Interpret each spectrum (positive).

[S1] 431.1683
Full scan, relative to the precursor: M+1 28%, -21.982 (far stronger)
227.079: 100
210.052: 16
188.070: 8 (C11H10NO2+)
182.057: 7 (C7H8N3O3+)
228.082: 6
70.066: 6 (C4H8N+)
96.007: 5 (C2H3NNaO2+)
375.323: 5
84.082: 4 (C5H10N+)
322.320: 4
Interpretation: The ion is C22H24N4NaO4+. (p = 0.98). Retention 303 s. Energy setting: 30.

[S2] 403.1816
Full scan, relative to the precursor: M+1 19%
84.045: 100 (C4H6NO+)
171.077: 81 (C7H11N2O3+)
143.082: 65 (C6H11N2O2+)
187.108: 29 (C8H15N2O3+)
233.113: 25 (C9H17N2O5+)
118.087: 25 (C5H12NO2+)
198.076: 13 (C9H12NO4+)
72.082: 13 (C4H10N+)
129.066: 10 (C5H9N2O2+)
215.102: 8 (C9H15N2O4+)
154.050: 8 (C7H8NO3+)
60.045: 8 (C2H6NO+)
126.055: 7 (C6H8NO2+)
85.048: 6
88.076: 6 (C4H10NO+)
83.061: 6 (C4H7N2+)
246.139: 5
214.947: 5
Interpretation: C16H27N4O8+; most likely C16H26N4O8 as [M+H]+. No structure assigned. Class: Carboxylic acids and derivatives. (p = 0.98). Retention 306 s. Energy setting: 30.

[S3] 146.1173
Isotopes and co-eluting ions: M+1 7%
86.097: 100 (C5H12N+)
118.065: 9
72.081: 6 (C4H10N+)
87.100: 4
Interpretation: The ion is C7H16NO2+. Class: Carboxylic acids and derivatives. (p = 1.00). Retention 308 s. Energy setting: 30.

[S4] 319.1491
156.066: 100 (C7H10NO3+)
174.076: 52 (C7H12NO4+)
184.060: 35
189.124: 12 (C8H17N2O3+)
173.092: 12
273.147: 9
255.135: 9 (C12H19N2O4+)
72.082: 6 (C4H10N+)
118.087: 6 (C5H12NO2+)
157.070: 6
128.071: 5 (C6H10NO2+)
84.045: 5 (C4H6NO+)
130.051: 5 (C5H8NO3+)
183.077: 4
Interpretation: C13H23N2O7+; most likely C13H22N2O7 as [M+H]+. No structure assigned. Class: Carboxylic acids and derivatives. (p = 1.00). Retention 309 s. Energy setting: 30.
Ranked candidates for C13H22N2O7 [M+H]+: 16% CC(NC(CCC(=O)O)C(=O)O)C(=O)NC(C(=O)O)C(C)C (in silico); 84% not listed

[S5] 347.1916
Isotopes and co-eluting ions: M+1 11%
74.061: 100 (C3H8NO+)
216.099: 49 (C8H14N3O4+)
284.160: 34 (C13H22N3O4+)
129.066: 25 (C5H9N2O2+)
229.118: 18
199.071: 13 (C8H11N2O4+)
171.076: 13 (C7H11N2O3+)
136.062: 13 (C4H10NO4+)
86.097: 12 (C5H12N+)
181.060: 11 (C8H9N2O3+)
113.035: 10 (C4H5N2O2+)
246.145: 10 (C10H20N3O4+)
266.150: 10 (C13H20N3O3+)
188.102: 9
87.056: 8 (C3H7N2O+)
84.045: 8 (C4H6NO+)
212.091: 8
56.051: 6 (C3H6N+)
240.134: 6 (C11H18N3O3+)
198.087: 6
172.072: 5 (C6H10N3O3+)
119.081: 5 (C4H11N2O2+)
Interpretation: C14H27N4O6+; most likely C14H26N4O6 as [M+H]+. No structure assigned. Class: Polypeptides. (p = 1.00). Retention 313 s. Energy setting: 30.

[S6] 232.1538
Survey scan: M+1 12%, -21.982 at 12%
86.097: 100 (C5H12N+)
174.127: 27
155.071: 20 (C8H11O3+)
189.139: 19
215.090: 16
158.027: 15
169.087: 15 (C9H13O3+)
85.029: 14 (C4H5O2+)
72.082: 11 (C4H10N+)
87.100: 9
118.086: 8 (C5H12NO2+)
173.081: 8 (C8H13O4+)
139.075: 8 (C8H11O2+)
179.070: 7
198.000: 6
129.979: 6
Interpretation: The ion is C11H22NO4+. Class: Carboxylic acids and derivatives. (p = 0.97). Retention 313 s. Energy setting: 30.

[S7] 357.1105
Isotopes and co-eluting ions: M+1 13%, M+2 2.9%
148.043: 100 (C5H10NO2S+)
102.038: 17 (C4H8NS+)
182.082: 14 (C9H12NO3+)
311.107: 12 (C14H19N2O4S+)
245.112: 9 (C14H17N2S+)
136.076: 7 (C8H10NO+)
131.017: 7 (C5H7O2S+)
165.054: 7 (C9H9O3+)
240.071: 6
70.066: 4 (C4H8N+)
71.086: 3
117.074: 3
Interpretation: C15H21N2O6S+; most likely C15H20N2O6S as [M+H]+. No structure assigned. (p = 0.99). Retention 314 s. Energy setting: 30.

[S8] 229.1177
183.114: 100 (C9H15N2O2+)
118.087: 59 (C5H12NO2+)
72.082: 55 (C4H10N+)
84.045: 45 (C4H6NO+)
116.071: 37 (C5H10NO2+)
86.097: 22 (C5H12N+)
125.107: 16 (C7H13N2+)
138.091: 7 (C8H12NO+)
109.066: 6 (C7H9O+)
169.087: 6 (C9H13O3+)
88.076: 6 (C4H10NO+)
96.996: 5
155.119: 5 (C8H15N2O+)
184.117: 5
123.080: 4
95.086: 4
111.044: 3
Interpretation: The ion is C10H17N2O4+. Class: Carboxylic acids and derivatives. (p = 1.00). Retention 318 s. Energy setting: 30.
Ranked candidates for C10H16N2O4 [M+H]+: 29% Pyroglutamylvaline, CC(C)C(NC(=O)C1CCC(=O)N1)C(=O)O; 7% 3-(3,6-dioxo-5-propan-2-ylpiperazin-2-yl)propanoic acid, CC(C)C1NC(=O)C(CCC(=O)O)NC1=O; 64% not listed

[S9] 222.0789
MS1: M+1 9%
144.065: 100 (C6H10NO3+)
98.061: 19 (C5H8NO+)
145.069: 3
Interpretation: The ion is C8H16NO4S+. Class: Carboxylic acids and derivatives. (p = 0.97). Retention 321 s. Energy setting: 30.

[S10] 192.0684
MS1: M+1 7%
144.065: 100 (C6H10NO3+)
104.053: 91 (C4H10NS+)
150.058: 72 (C5H12NO2S+)
98.060: 43 (C5H8NO+)
146.064: 30 (C6H12NOS+)
133.032: 24 (C5H9O2S+)
56.051: 17 (C3H6N+)
61.012: 14 (C2H5S+)
57.071: 6
59.050: 6
177.956: 6
102.056: 5 (C4H8NO2+)
127.956: 5
93.037: 4
163.978: 4
Interpretation: [M+H]+, C7H13NO3S, O=C(C)NC(CCSC)C(=O)O, N-acetyl-dl-methionine [level 2] Could also be CCCC(=O)NC(CS)C(=O)O. Retention 321 s. Energy setting: 30.

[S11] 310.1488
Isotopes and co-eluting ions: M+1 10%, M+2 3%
160.060: 100 (C6H10NO4+)
114.055: 6 (C5H8NO2+)
161.064: 5
142.050: 4
Interpretation: C12H24NO8+; most likely C12H23NO8 as [M+H]+. No structure assigned. (p = 0.99). Retention 326 s. Energy setting: 30.
Ranked candidates for C12H23NO8 [M+H]+: 22% O=C(O)COCC(=O)NCCOCCOCCOCCO; 78% not listed

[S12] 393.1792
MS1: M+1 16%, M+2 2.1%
72.082: 100 (C4H10N+)
117.102: 39 (C5H13N2O+)
166.052: 33
228.134: 33 (C10H18N3O3+)
277.085: 32 (C10H17N2O5S+)
276.100: 25
211.107: 22
213.088: 16 (C9H13N2O4+)
294.110: 12
259.076: 10 (C10H15N2O4S+)
358.142: 7
194.082: 7 (C10H12NO3+)
200.138: 6
74.025: 6 (C2H4NO2+)
212.101: 5
75.027: 4
195.078: 3
Interpretation: C15H29N4O6S+; most likely C15H28N4O6S as [M+H]+. No structure assigned. Class: Polypeptides. (p = 0.99). Retention 330 s. Energy setting: 30.
Ranked candidates for C15H28N4O6S [M+H]+: 22% CC(C)C(N)C(=O)NC(CCC(N)=O)C(=O)NC(CCS(C)=O)C(=O)O (in silico); 78% not listed

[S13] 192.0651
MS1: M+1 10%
146.060: 100 (C9H8NO+)
192.066: 13 (C10H10NO3+ (precursor))
147.064: 5
Interpretation: C10H10NO3+; most likely C10H9NO3 as [M+H]+. No structure assigned. (p = 0.99). Retention 332 s. Energy setting: 30.
Ranked candidates for C10H9NO3 [M+H]+: 22% (2-oxo-2,3-dihydro-1H-indol-3-yl)acetic acid, O=C(O)CC1C(O)=Nc2ccccc21; 6% 3-oxo-2,4-dihydro-1H-quinoline-2-carboxylic acid, O=C(O)C1Nc2ccccc2CC1=O; 3% 2-oxo-1,2,3,4-tetrahydroquinoline-4-carboxylic acid, O=C(O)C1CC(O)=Nc2ccccc21; 3% 5-hydroxyindole-3-acetic acid, O=C(O)Cc1c[nH]c2ccc(O)cc12; 66% not listed

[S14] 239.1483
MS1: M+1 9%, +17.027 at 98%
89.060: 100 (C4H9O2+)
133.086: 33 (C6H13O3+)
163.075: 6
105.034: 5 (C7H5O+)
59.050: 4
239.149: 3 (C10H23O6+ (precursor))
177.113: 3
Interpretation: The ion is C10H23O6+. (p = 1.00). Retention 332 s. Energy setting: 30.

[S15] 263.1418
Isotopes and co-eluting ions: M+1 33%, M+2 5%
86.097: 100 (C5H12N+)
150.058: 19 (C5H12NO2S+)
70.066: 5 (C4H8N+)
169.133: 3
Interpretation: [M+H]+ of H-Ile-Met-OH (C11H22N2O3S); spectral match. CCC(C)C(N)C(=O)NC(CCSC)C(=O)O A positional isomer or stereoisomer could give the same spectrum. Class: Carboxylic acids and derivatives. Retention 335 s. Energy setting: 30.

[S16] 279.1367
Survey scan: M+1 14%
166.054: 100 (C5H12NO3S+)
86.097: 40 (C5H12N+)
215.138: 29
149.023: 26 (C8H5O3+)
223.076: 12 (C7H15N2O4S+)
279.140: 10 (C11H23N2O4S+ (precursor))
130.051: 9 (C5H8NO3+)
180.101: 8
74.024: 7 (C2H4NO2+)
75.027: 5 (C3H7S+)
195.081: 4 (C6H15N2O3S+)
57.071: 4 (C4H9+)
236.175: 4
Interpretation: C11H23N2O4S+; most likely C11H22N2O4S as [M+H]+. No structure assigned. Class: Carboxylic acids and derivatives. (p = 0.96). Retention 336 s. Energy setting: 30.
Ranked candidates for C11H22N2O4S [M+H]+: 39% Ile-Met(O), CCC(C)C(N)C(=O)NC(CC[S+](C)[O-])C(=O)O; 18% CC(C)CC(N)C(=O)NC(CCS(C)=O)C(=O)O; 43% not listed

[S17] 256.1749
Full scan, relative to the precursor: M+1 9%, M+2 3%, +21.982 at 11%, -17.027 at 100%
89.060: 100 (C4H9O2+)
133.086: 69 (C6H13O3+)
239.149: 32 (C10H23O6+)
161.096: 10
177.113: 9 (C8H17O4+)
151.096: 6 (C6H15O4+)
195.125: 5
Interpretation: Best structure, with high confidence: pentaethylene glycol, OCCOCCOCCOCCOCCO (C10H22O6, [M+NH4]+). Class: Organooxygen compounds. (p = 0.90). Retention 337 s. Energy setting: 30.
Ranked candidates for C10H22O6 [M+NH4]+: 90% pentaethylene glycol, OCCOCCOCCOCCOCCO; 10% not listed

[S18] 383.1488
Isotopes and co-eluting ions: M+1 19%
100.076: 100 (C5H10NO+)
136.062: 96 (C5H6N5+)
132.048: 26 (C5H10NOS+)
97.029: 17 (C5H5O2+)
134.063: 15 (C5H12NOS+)
188.075: 10 (C8H14NO2S+)
90.038: 7 (C3H8NS+)
170.063: 6
230.085: 5 (C10H16NO3S+)
Interpretation: C15H23N6O4S+; most likely C15H22N6O4S as [M+H]+. No structure assigned. Class: 5'-deoxyribonucleosides. (p = 1.00). Retention 337 s. Energy setting: 30.
Ranked candidates for C15H22N6O4S [M+H]+: 22% CC(=O)NCCCSCC1OC(n2cnc3c(N)ncnc32)C(O)C1O (in silico); 78% not listed

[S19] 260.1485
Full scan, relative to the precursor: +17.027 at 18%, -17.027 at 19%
132.102: 100 (C6H14NO2+)
86.097: 92 (C5H12N+)
97.065: 45 (C6H9O+)
179.106: 40
114.092: 40 (C6H12NO+)
109.066: 30 (C7H9O+)
198.111: 28
123.082: 27 (C8H11O+)
84.045: 26 (C4H6NO+)
197.081: 24 (C10H13O4+)
165.091: 21 (C10H13O2+)
57.071: 19 (C4H9+)
78.976: 18
Interpretation: C12H22NO5+; most likely C12H21NO5 as [M+H]+. No structure assigned. Class: Carboxylic acids and derivatives. (p = 0.94). Retention 343 s. Energy setting: 30.

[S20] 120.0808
120.081: 100 (C8H10N+ (precursor))
103.055: 22 (C8H7+)
91.055: 17 (C7H7+)
84.960: 9
74.061: 8
93.071: 5 (C7H9+)
55.935: 5
111.023: 4
104.963: 3
90.948: 3
Interpretation: The ion is C8H10N+. (p = 1.00). Retention 348 s. Energy setting: 30.

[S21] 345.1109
152.037: 100
166.087: 8 (C9H12NO2+)
120.081: 6 (C8H10N+)
70.066: 3
Interpretation: C14H21N2O6S+; most likely C14H20N2O6S as [M+H]+. No structure assigned. Class: Carboxylic acids and derivatives. (p = 0.99). Retention 353 s. Energy setting: 30.
Ranked candidates for C14H20N2O6S [M+H]+: 21% CC(NCCS(=O)(=O)O)C(=O)NC(Cc1ccccc1)C(=O)O (in silico); 79% not listed

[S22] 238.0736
174.076: 100 (C7H12NO4+)
128.070: 19 (C6H10NO2+)
166.052: 7
89.060: 6 (C4H9O2+)
102.055: 4 (C4H8NO2+)
74.024: 4
163.075: 3
175.081: 3
56.051: 3
Interpretation: C8H16NO5S+; most likely C8H15NO5S as [M+H]+. No structure assigned. Class: Carboxylic acids and derivatives. (p = 0.98). Retention 358 s. Energy setting: 30.
Ranked candidates for C8H15NO5S [M+H]+: 20% CC(O)C(=O)NC(CCS(C)=O)C(=O)O (in silico); 80% not listed

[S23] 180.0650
105.034: 100 (C7H5O+)
106.037: 3
Interpretation: The ion is C9H10NO3+. Class: Benzene and substituted derivatives. (p = 1.00). Retention 360 s. Energy setting: 30.

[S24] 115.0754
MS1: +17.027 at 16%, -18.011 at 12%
69.071: 100 (C5H9+)
97.065: 26 (C6H9O+)
73.066: 15 (C4H9O+)
69.931: 9
79.055: 8 (C6H7+)
96.081: 7
70.066: 5
88.076: 4
55.055: 4
Interpretation: C6H11O2+; most likely C6H10O2 as [M+H]+. No structure assigned. Class: Lactones. (p = 0.96). Retention 361 s. Energy setting: 30.

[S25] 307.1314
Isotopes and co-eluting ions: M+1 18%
158.117: 100 (C8H16NO2+)
261.125: 74
112.113: 45 (C7H14N+)
130.123: 6 (C7H16NO+)
262.129: 6
243.119: 5
127.039: 5 (C6H7O3+)
159.121: 5
185.081: 4
86.097: 3
225.112: 3
76.022: 3
162.022: 3
Interpretation: C12H23N2O5S+; most likely C12H22N2O5S as [M+H]+. No structure assigned. Class: Carboxylic acids and derivatives. (p = 0.97). Retention 363 s. Energy setting: 30.
Ranked candidates for C12H22N2O5S [M+H]+: 15% CCC(C)C(NC(C)C(=O)NC(CS)C(=O)O)C(=O)O (in silico); 85% not listed

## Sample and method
Organism: Homo sapiens
Instrument: Agilent 6545 QTOF
Preparation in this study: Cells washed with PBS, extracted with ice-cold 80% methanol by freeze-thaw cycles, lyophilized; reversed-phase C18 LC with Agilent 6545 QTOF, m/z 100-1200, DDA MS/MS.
Genotype: control (empty vector)
Extract: 80% methanol
Material: breast cancer cells
Strain: MDA-MB-231
Sample: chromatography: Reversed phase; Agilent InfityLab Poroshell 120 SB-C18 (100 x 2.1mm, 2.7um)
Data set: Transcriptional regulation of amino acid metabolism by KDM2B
